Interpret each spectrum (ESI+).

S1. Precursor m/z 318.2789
183.1743 | 100 <C12H23O+> / 91.0547 | 85 <C7H7+> / 318.2783 | 66 <C21H36NO+ (precursor)> / 57.0705 | 30 <C4H9+> / 127.1114 | 15 <C8H15O+> / 226.2166 | 10 <C14H28NO+> / 58.0657 | 10 <C3H8N+> / 288.1227 | 6 / 84.0813 | 6 <C5H10N+> / 99.0197 | 6 / 163.0104 | 6 / 55.0247 | 4
Result: The ion is C21H36NO+. Observed at 248 s.

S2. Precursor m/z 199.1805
74.0970 | 100 <C4H12N+> / 100.0761 | 29 <C5H10NO+> / 199.1800 | 23 <C11H23N2O+ (precursor)> / 83.0860 | 6 <C6H11+> / 72.0450 | 5 <C3H6NO+> / 194.9443 | 3
Result: C11H23N2O+; most likely C11H22N2O as [M+H]+. No structure assigned. Likely class: Organic carbonic acids and derivatives. Observed at 249 s.
Ranked candidates for C11H22N2O [M+H]+: 3-cyclohexyl-1,1-diethylurea, CCN(CC)C(=O)NC1CCCCC1, p=20% | not listed, p=80%

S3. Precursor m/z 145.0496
99.0445 | 100 <C5H7O2+> / 71.0497 | 44 <C4H7O+> / 121.9661 | 44 / 100.1122 | 21 / 127.0390 | 20 <C6H7O3+> / 62.9296 | 11 / 81.0341 | 11 <C5H5O+> / 122.0191 | 10 / 53.0393 | 8 <C4H5+> / 135.8540 | 6 / 145.0489 | 6 <C6H9O4+ (precursor)> / 55.0184 | 5 <C3H3O+> / 57.0339 | 5 <C3H5O+> / 142.9384 | 5
Result: The ion is C6H9O4+. Possibly formed in the source. Observed at 253 s.

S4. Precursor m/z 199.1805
74.0970 | 100 <C4H12N+> / 100.0761 | 27 <C5H10NO+> / 199.1803 | 25 <C11H23N2O+ (precursor)> / 72.0448 | 7 <C3H6NO+> / 83.0859 | 6 <C6H11+> / 55.0548 | 4
Result: C11H23N2O+; most likely C11H22N2O as [M+H]+. No structure assigned. Observed at 254 s.
Ranked candidates for C11H22N2O [M+H]+: 3-cyclohexyl-1,1-diethylurea, CCN(CC)C(=O)NC1CCCCC1, p=20% | not listed, p=80%

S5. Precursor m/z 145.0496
99.0445 | 100 <C5H7O2+> / 121.9664 | 40 / 71.0497 | 37 <C4H7O+> / 100.1123 | 18 / 81.0339 | 16 <C5H5O+> / 127.0389 | 15 <C6H7O3+> / 62.9296 | 14 / 145.0493 | 11 <C6H9O4+ (precursor)> / 57.0342 | 7 <C3H5O+> / 122.0198 | 7 / 85.0286 | 6 <C4H5O2+> / 53.0394 | 6 <C4H5+>
Result: The ion is C6H9O4+. Possibly formed in the source. Observed at 258 s.

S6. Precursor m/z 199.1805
74.0970 | 100 <C4H12N+> / 100.0761 | 30 <C5H10NO+> / 199.1808 | 24 <C11H23N2O+ (precursor)> / 83.0860 | 8 <C6H11+> / 72.0450 | 5 <C3H6NO+> / 69.0705 | 4
Result: C11H23N2O+; most likely C11H22N2O as [M+H]+. No structure assigned. Observed at 259 s.
Ranked candidates for C11H22N2O [M+H]+: 3-cyclohexyl-1,1-diethylurea, CCN(CC)C(=O)NC1CCCCC1, p=20% | not listed, p=80%

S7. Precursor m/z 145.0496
99.0444 | 100 <C5H7O2+> / 71.0498 | 45 <C4H7O+> / 121.9664 | 44 / 100.1123 | 26 / 127.0389 | 21 <C6H7O3+> / 145.0496 | 14 <C6H9O4+ (precursor)> / 62.9297 | 11 / 81.0341 | 9 <C5H5O+> / 122.0192 | 8 / 53.0392 | 5 <C4H5+> / 91.1029 | 5 / 93.9562 | 4
Result: The ion is C6H9O4+. Possibly formed in the source. Observed at 263 s.

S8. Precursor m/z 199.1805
74.0970 | 100 <C4H12N+> / 100.0761 | 28 <C5H10NO+> / 199.1804 | 24 <C11H23N2O+ (precursor)> / 72.0451 | 6 <C3H6NO+> / 83.0861 | 5 <C6H11+>
Result: C11H23N2O+; most likely C11H22N2O as [M+H]+. No structure assigned. Observed at 265 s.
Ranked candidates for C11H22N2O [M+H]+: 3-cyclohexyl-1,1-diethylurea, CCN(CC)C(=O)NC1CCCCC1, p=20% | not listed, p=80%

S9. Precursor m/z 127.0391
127.0390 | 100 <C6H7O3+ (precursor)> / 55.0184 | 14 <C3H3O+> / 99.0443 | 11 <C5H7O2+> / 71.0496 | 11 <C4H7O+> / 81.0337 | 10 <C5H5O+> / 67.9353 | 7 / 109.0285 | 6 <C6H5O2+> / 53.0391 | 4 <C4H5+> / 69.0342 | 4 <C4H5O+> / 81.0705 | 4
Result: The ion is C6H7O3+. Observed at 266 s.

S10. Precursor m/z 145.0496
99.0445 | 100 <C5H7O2+> / 71.0498 | 40 <C4H7O+> / 121.9663 | 37 / 127.0392 | 17 <C6H7O3+> / 100.1125 | 15 / 81.0338 | 10 <C5H5O+> / 57.0342 | 8 <C3H5O+> / 145.0496 | 7 <C6H9O4+ (precursor)> / 53.0392 | 7 <C4H5+> / 122.0193 | 6 / 62.9298 | 6 / 120.8836 | 6 / 84.9401 | 4 / 66.0127 | 4
Result: The ion is C6H9O4+. Possibly formed in the source. Observed at 269 s.

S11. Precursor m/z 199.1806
74.0970 | 100 <C4H12N+> / 100.0761 | 34 <C5H10NO+> / 199.1805 | 25 <C11H23N2O+ (precursor)> / 72.0451 | 6 <C3H6NO+> / 83.0861 | 6 <C6H11+>
Result: C11H23N2O+; most likely C11H22N2O as [M+H]+. No structure assigned. Likely class: Organic carbonic acids and derivatives. Observed at 270 s.
Ranked candidates for C11H22N2O [M+H]+: 3-cyclohexyl-1,1-diethylurea, CCN(CC)C(=O)NC1CCCCC1, p=20% | not listed, p=80%

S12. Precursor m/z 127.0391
127.0392 | 100 <C6H7O3+ (precursor)> / 55.0184 | 14 <C3H3O+> / 71.0497 | 11 <C4H7O+> / 81.0338 | 10 <C5H5O+> / 53.0392 | 8 <C4H5+> / 99.0444 | 8 <C5H7O2+> / 58.0710 | 5 / 109.0286 | 5 <C6H5O2+> / 70.9349 | 4 / 80.8983 | 4
Result: The ion is C6H7O3+. Likely class: Pyrans. Observed at 272 s.

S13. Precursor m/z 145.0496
99.0444 | 100 <C5H7O2+> / 121.9664 | 44 / 71.0497 | 37 <C4H7O+> / 100.1129 | 22 / 127.0392 | 17 <C6H7O3+> / 62.9298 | 11 / 81.0340 | 10 <C5H5O+> / 53.0393 | 8 <C4H5+> / 57.0342 | 5 <C3H5O+> / 85.0289 | 5 <C4H5O2+> / 55.0186 | 4 <C3H3O+>
Result: The ion is C6H9O4+. Possibly formed in the source. Observed at 274 s.

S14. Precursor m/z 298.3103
298.3105 | 100 <C19H40NO+ (precursor)> / 95.0861 | 14 <C7H11+> / 57.0706 | 9 <C4H9+> / 71.0860 | 9 <C5H11+> / 220.1824 | 8 / 85.1015 | 7 <C6H13+> / 60.0813 | 6 <C3H10N+> / 239.2365 | 6 <C16H31O+> / 169.1586 | 6 <C11H21O+> / 109.1012 | 5 <C8H13+> / 81.0703 | 4 <C6H9+> / 67.0548 | 3 <C5H7+> / 69.0703 | 3 <C5H9+> / 268.0001 | 3
Result: C19H40NO+; most likely C19H40NO as [M]+. No structure assigned. Observed at 275 s.
Ranked candidates for C19H40NO [M]+: CCCCCCCCCCC(=O)CCCCC[N+](C)(C)C (in silico), p=15% | not listed, p=85%

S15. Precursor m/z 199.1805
74.0970 | 100 <C4H12N+> / 100.0761 | 29 <C5H10NO+> / 199.1806 | 24 <C11H23N2O+ (precursor)> / 83.0859 | 7 <C6H11+> / 72.0449 | 6 <C3H6NO+>
Result: C11H23N2O+; most likely C11H22N2O as [M+H]+. No structure assigned. Observed at 275 s.
Ranked candidates for C11H22N2O [M+H]+: 3-cyclohexyl-1,1-diethylurea, CCN(CC)C(=O)NC1CCCCC1, p=20% | not listed, p=80%

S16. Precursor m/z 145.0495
99.0445 | 100 <C5H7O2+> / 121.9664 | 46 / 71.0497 | 28 <C4H7O+> / 100.1123 | 16 / 127.0388 | 13 <C6H7O3+> / 62.9295 | 11 / 81.0336 | 10 <C5H5O+> / 145.0498 | 9 <C6H9O4+ (precursor)> / 55.0184 | 6 <C3H3O+> / 53.0391 | 6 <C4H5+> / 85.0288 | 4 <C4H5O2+> / 57.0339 | 4 <C3H5O+>
Result: The ion is C6H9O4+. Possibly formed in the source. Observed at 279 s.

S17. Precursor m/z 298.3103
239.2369 | 100 <C16H31O+> / 298.3103 | 81 <C19H40NO+ (precursor)> / 57.0705 | 24 <C4H9+> / 95.0859 | 17 <C7H11+> / 71.0863 | 15 <C5H11+> / 85.1018 | 13 <C6H13+> / 109.1017 | 13 <C8H13+> / 60.0814 | 12 <C3H10N+> / 81.0703 | 8 <C6H9+> / 83.0858 | 6 <C6H11+> / 67.0548 | 6 <C5H7+> / 69.0705 | 5 <C5H9+> / 85.0653 | 4 / 123.1166 | 4
Result: C19H40NO+; most likely C19H40NO as [M]+. No structure assigned. Observed at 280 s.
Ranked candidates for C19H40NO [M]+: CCCCCCCCCCCCC(=O)CCC[N+](C)(C)C (in silico), p=15% | trimethyl(5-oxohexadecyl)azanium, CCCCCCCCCCCC(=O)CCCC[N+](C)(C)C, p=5% | not listed, p=80%

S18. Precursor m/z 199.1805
74.0970 | 100 <C4H12N+> / 100.0760 | 31 <C5H10NO+> / 199.1805 | 25 <C11H23N2O+ (precursor)> / 72.0451 | 8 <C3H6NO+> / 83.0861 | 6 <C6H11+>
Result: C11H23N2O+; most likely C11H22N2O as [M+H]+. No structure assigned. Observed at 281 s.
Ranked candidates for C11H22N2O [M+H]+: 3-cyclohexyl-1,1-diethylurea, CCN(CC)C(=O)NC1CCCCC1, p=20% | not listed, p=80%

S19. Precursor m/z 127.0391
127.0392 | 100 <C6H7O3+ (precursor)> / 71.0497 | 12 <C4H7O+> / 99.0443 | 10 <C5H7O2+> / 55.0184 | 9 <C3H3O+> / 81.0340 | 7 <C5H5O+> / 118.9675 | 6 / 58.0658 | 4 / 53.0390 | 4 <C4H5+> / 105.9856 | 3 / 81.0705 | 3
Result: The ion is C6H7O3+. Observed at 283 s.

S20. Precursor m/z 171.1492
89.0714 | 100 <C3H9N2O+> / 171.1492 | 92 <C9H19N2O+ (precursor)> / 72.0450 | 90 <C3H6NO+> / 83.0861 | 26 <C6H11+> / 100.1125 | 18 <C6H14N+> / 55.0550 | 9 <C4H7+>
Result: C9H19N2O+; most likely C9H18N2O as [M+H]+. No structure assigned. Observed at 284 s.
Ranked candidates for C9H18N2O [M+H]+: 3-Cyclohexyl-1,1-dimethylurea, CN(C)C(=O)NC1CCCCC1, p=28% | not listed, p=72%

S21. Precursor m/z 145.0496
99.0445 | 100 <C5H7O2+> / 121.9665 | 57 / 71.0498 | 50 <C4H7O+> / 100.1124 | 26 / 127.0388 | 20 <C6H7O3+> / 81.0340 | 13 <C5H5O+> / 62.9297 | 12 / 53.0393 | 10 <C4H5+> / 145.0496 | 9 <C6H9O4+ (precursor)> / 85.0288 | 6 <C4H5O2+> / 88.0998 | 4 / 65.0921 | 4
Result: The ion is C6H9O4+. Possibly formed in the source. Observed at 285 s.

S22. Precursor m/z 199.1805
74.0970 | 100 <C4H12N+> / 100.0761 | 34 <C5H10NO+> / 199.1807 | 29 <C11H23N2O+ (precursor)> / 72.0448 | 6 <C3H6NO+> / 83.0859 | 6 <C6H11+>
Result: C11H23N2O+; most likely C11H22N2O as [M+H]+. No structure assigned. Likely class: Organic carbonic acids and derivatives. Observed at 286 s.
Ranked candidates for C11H22N2O [M+H]+: 3-cyclohexyl-1,1-diethylurea, CCN(CC)C(=O)NC1CCCCC1, p=20% | not listed, p=80%

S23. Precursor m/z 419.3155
71.0862 | 100 <C5H11+> / 149.0235 | 77 <C8H5O3+> / 57.0706 | 55 <C4H9+> / 85.1017 | 49 <C6H13+> / 198.0014 | 4 / 81.0703 | 4 <C6H9+> / 288.7596 | 4 / 72.0799 | 4
Result: The ion is C26H43O4+. Likely class: Benzene and substituted derivatives. Observed at 289 s.

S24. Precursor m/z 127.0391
127.0392 | 100 <C6H7O3+ (precursor)> / 71.0497 | 12 <C4H7O+> / 81.0340 | 10 <C5H5O+> / 55.0185 | 9 <C3H3O+> / 99.0444 | 9 <C5H7O2+> / 53.0392 | 9 <C4H5+> / 109.0288 | 7 <C6H5O2+> / 81.0700 | 5 / 71.8954 | 4 / 69.0341 | 4 <C4H5O+> / 54.0818 | 4 / 101.0162 | 4
Result: The ion is C6H7O3+. Likely class: Pyrans. Observed at 289 s.

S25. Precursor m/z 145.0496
99.0444 | 100 <C5H7O2+> / 121.9663 | 59 / 71.0498 | 39 <C4H7O+> / 100.1123 | 18 / 127.0389 | 16 <C6H7O3+> / 62.9297 | 15 / 81.0338 | 12 <C5H5O+> / 145.0493 | 9 <C6H9O4+ (precursor)> / 55.0185 | 8 <C3H3O+> / 53.0393 | 7 <C4H5+> / 57.0342 | 6 <C3H5O+> / 59.9557 | 5 / 62.9879 | 5 / 84.0993 | 4
Result: The ion is C6H9O4+. Possibly formed in the source. Observed at 290 s.

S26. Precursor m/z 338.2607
91.0547 | 100 <C7H7+> / 338.2611 | 69 <C21H37ClN+ (precursor)> / 302.2841 | 42 <C21H36N+> / 210.2216 | 30 <C14H28N+> / 58.0658 | 22 <C3H8N+> / 246.1985 | 14 <C14H29ClN+> / 212.2370 | 6 <C14H30N+> / 219.7986 | 5 / 219.7688 | 5 / 303.3354 | 4
Result: The ion is C21H37ClN+. Observed at 290 s.

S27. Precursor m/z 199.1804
74.0970 | 100 <C4H12N+> / 100.0761 | 31 <C5H10NO+> / 199.1806 | 25 <C11H23N2O+ (precursor)> / 72.0450 | 7 <C3H6NO+> / 83.0858 | 5 <C6H11+> / 117.1023 | 4 / 55.0548 | 4
Result: C11H23N2O+; most likely C11H22N2O as [M+H]+. No structure assigned. Likely class: Organic carbonic acids and derivatives. Observed at 291 s.
Ranked candidates for C11H22N2O [M+H]+: 3-cyclohexyl-1,1-diethylurea, CCN(CC)C(=O)NC1CCCCC1, p=20% | not listed, p=80%

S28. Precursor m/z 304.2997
91.0547 | 100 <C7H7+> / 304.2998 | 82 <C21H38N+ (precursor)> / 58.0658 | 40 <C3H8N+> / 212.2373 | 38 <C14H30N+>
Result: Benzododecinium, CCCCCCCCCCCC[N+](C)(C)Cc1ccccc1 or a close isomer (C21H38N, [M]+). Likely class: Benzene and substituted derivatives. Observed at 293 s.
Ranked candidates for C21H38N [M]+: Benzododecinium, CCCCCCCCCCCC[N+](C)(C)Cc1ccccc1, p=97% | not listed, p=3%

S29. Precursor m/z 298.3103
239.2371 | 100 <C16H31O+> / 298.3103 | 22 <C19H40NO+ (precursor)> / 71.0497 | 17 <C4H7O+> / 60.0815 | 14 <C3H10N+> / 95.0861 | 12 <C7H11+> / 57.0705 | 9 <C4H9+> / 81.0704 | 8 <C6H9+> / 109.1015 | 6 <C8H13+> / 71.0861 | 6 <C5H11+> / 83.0861 | 6 <C6H11+> / 67.0550 | 5 <C5H7+> / 85.1015 | 4 / 69.0706 | 4 / 123.1167 | 3
Result: C19H40NO+; most likely C19H40NO as [M]+. No structure assigned. Observed at 294 s.
Ranked candidates for C19H40NO [M]+: CCCCCCCCCCCCC(=O)CCC[N+](C)(C)C (in silico), p=15% | trimethyl(5-oxohexadecyl)azanium, CCCCCCCCCCCC(=O)CCCC[N+](C)(C)C, p=5% | not listed, p=80%

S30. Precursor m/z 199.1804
74.0970 | 100 <C4H12N+> / 100.0761 | 32 <C5H10NO+> / 199.1804 | 25 <C11H23N2O+ (precursor)> / 83.0859 | 6 <C6H11+> / 72.0449 | 6 <C3H6NO+> / 55.0549 | 3
Result: C11H23N2O+; most likely C11H22N2O as [M+H]+. No structure assigned. Likely class: Organic carbonic acids and derivatives. Observed at 297 s.
Ranked candidates for C11H22N2O [M+H]+: 3-cyclohexyl-1,1-diethylurea, CCN(CC)C(=O)NC1CCCCC1, p=20% | not listed, p=80%

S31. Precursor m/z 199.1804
74.0970 | 100 <C4H12N+> / 100.0761 | 31 <C5H10NO+> / 199.1803 | 25 <C11H23N2O+ (precursor)> / 83.0861 | 9 <C6H11+> / 72.0449 | 8 <C3H6NO+>
Result: C11H23N2O+; most likely C11H22N2O as [M+H]+. No structure assigned. Observed at 303 s.
Ranked candidates for C11H22N2O [M+H]+: 3-cyclohexyl-1,1-diethylurea, CCN(CC)C(=O)NC1CCCCC1, p=20% | not listed, p=80%

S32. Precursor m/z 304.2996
304.2998 | 100 <C21H38N+ (precursor)> / 91.0547 | 96 <C7H7+> / 212.2373 | 42 <C14H30N+> / 58.0658 | 37 <C3H8N+>
Result: Benzododecinium, CCCCCCCCCCCC[N+](C)(C)Cc1ccccc1 or a close isomer (C21H38N, [M]+). Observed at 304 s.
Ranked candidates for C21H38N [M]+: Benzododecinium, CCCCCCCCCCCC[N+](C)(C)Cc1ccccc1, p=97% | not listed, p=3%

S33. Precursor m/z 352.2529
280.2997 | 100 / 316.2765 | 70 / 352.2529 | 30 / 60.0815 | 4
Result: Unassigned. Observed at 305 s.

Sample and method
The study covers: Botrytis cinerea, Bacillus subtilis
MS platform: Q Exactive HF
Sample: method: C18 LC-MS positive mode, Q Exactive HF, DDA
Project: Botrytis-Bacillus - Interaction
